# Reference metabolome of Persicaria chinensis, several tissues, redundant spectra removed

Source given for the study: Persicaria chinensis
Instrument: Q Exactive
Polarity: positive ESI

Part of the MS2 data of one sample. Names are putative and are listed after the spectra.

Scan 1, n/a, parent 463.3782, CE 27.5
**major (25-100%)** 139.0755 [C8H11O2+]	445.3673 [C29H49O3+ (loss of H2O)]	57.0708 [C4H9+]	127.0756 [C7H11O2+]	463.3779 [C29H51O4+ precursor]	69.0707 [C5H9+]
**moderate (5-25%)** 71.0864 [C5H11+]	81.0706 [C6H9+]	125.0601 [C7H9O2+]	55.0552 [C4H7+]	95.0860 [C7H11+]	83.0862 [C6H11+]	109.0652 [C7H9O+]	417.3730 [C28H49O2+ (loss of CH2O2)]	85.1019 [C6H13+]	97.1015 [C7H13+]	123.0804 [C8H11O+]	347.3299	67.0551 [C5H7+]	109.1014 [C8H13+]	177.0906 [C11H13O2+]	137.0598 [C8H9O2+]
Scan 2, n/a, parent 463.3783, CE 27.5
**major (25-100%)** 57.0708 [C4H9+]	83.0859 [C6H11+]	119.0854 [C9H11+]	203.1827	81.0707 [C6H9+]	445.3751	121.1016 [C9H13+]	95.0860 [C7H11+]	248.8684	419.8387	69.0705 [C5H9+]	119.8492	225.1650 [C17H21+]
Scan 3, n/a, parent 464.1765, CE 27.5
**major (25-100%)** 153.0183 [C7H5O4+]	303.0499
**moderate (5-25%)** 171.0290 [C7H7O5+]	297.0607	315.0721 [C13H15O9+]	81.0342 [C5H5O+]	97.0289 [C5H5O2+]	127.0392 [C6H7O3+]	85.0290 [C4H5O2+]
**minor (0-5%)** 109.0287 [C6H5O2+]	143.0340 [C6H7O4+]
Scan 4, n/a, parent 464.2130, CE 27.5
**major (25-100%)** 85.0291 [C4H5O2+]	145.0496 [C6H9O4+]	127.0391 [C6H7O3+]	97.0289 [C5H5O2+]	163.0601 [C6H11O5+]
**moderate (5-25%)** 69.0343 [C4H5O+]	61.0293 [C2H5O2+]	109.0288 [C6H5O2+]	81.0342 [C5H5O+]	105.0702 [C8H9+]	91.0396 [C3H7O3+]	99.0446 [C5H7O2+]
**minor (0-5%)** 57.0344 [C3H5O+]
Scan 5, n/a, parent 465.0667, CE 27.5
**major (25-100%)** 277.0344 [C13H9O7+]	303.0137	259.0240 [C13H7O6+]
**moderate (5-25%)** 231.0289 [C12H7O5+]	127.0392 [C6H7O3+]	69.0343 [C4H5O+]	85.0291 [C4H5O2+]	81.0342 [C5H5O+]	275.0186 [C13H7O7+]	187.0393 [C11H7O3+]	278.0377
**minor (0-5%)** 203.0341 [C11H7O4+]	215.0338 [C12H7O4+]	247.0242 [C12H7O6+]	257.0084	241.0135	213.0188

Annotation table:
1 (463.3782): Ion formula C29H51O4+; adduct and structure open. (p = 0.98).
Structure candidates for C29H50O4 [M+H]+, most likely first: CC1=C(C)C(=O)C2(CCC(C)(O)CCCC(C)CCCC(C)CCCC(C)C)OC2(C)C1=O 13% | Alpha-Tocospiro A, CC(=O)C1(O)C(C)=C(C)C(=O)C12CCC(C)(CCCC(C)CCCC(C)CCCC(C)C)O2 13% | CC1=C(CCC(C)(O)CCCC(C)CCCC(C)CCCC(C)C)C(=O)C2(C)OC2(C)C1=O 10% | CC1=C2CCC(C)(CCCC(C)CCCC(C)CCCC(C)C)OC23OC3(C)C(C)(O)C1=O 8% | CC1=C(C)C(=O)C2(C)OC(C)(CCCC(C)CCCC(C)CCCC(C)C)CCC2(O)C1=O 7% | none of these 49%
2 (463.3783): Ion formula C29H51O4+; adduct and structure open.
3 (464.1765): C19H30NO12+; most likely C19H26O12 as [M+NH4]+. No structure assigned.
4 (464.2130): C20H34NO11+; most likely C20H30O11 as [M+NH4]+. No structure assigned. Likely class: Organooxygen compounds.
Structure candidates for C20H30O11 [M+NH4]+, most likely first: OCC1OC(OCC2OC(OCCc3ccccc3)C(O)C(O)C2O)C(O)C(O)C1O 13% | Phenethyl sophoroside, OCC1OC(OC2C(OCCc3ccccc3)OC(CO)C(O)C2O)C(O)C(O)C1O 7% | none of these 80%
5 (465.0667): Ion formula C20H17O13+; adduct and structure open. Likely class: Tannins. (p = 0.99)
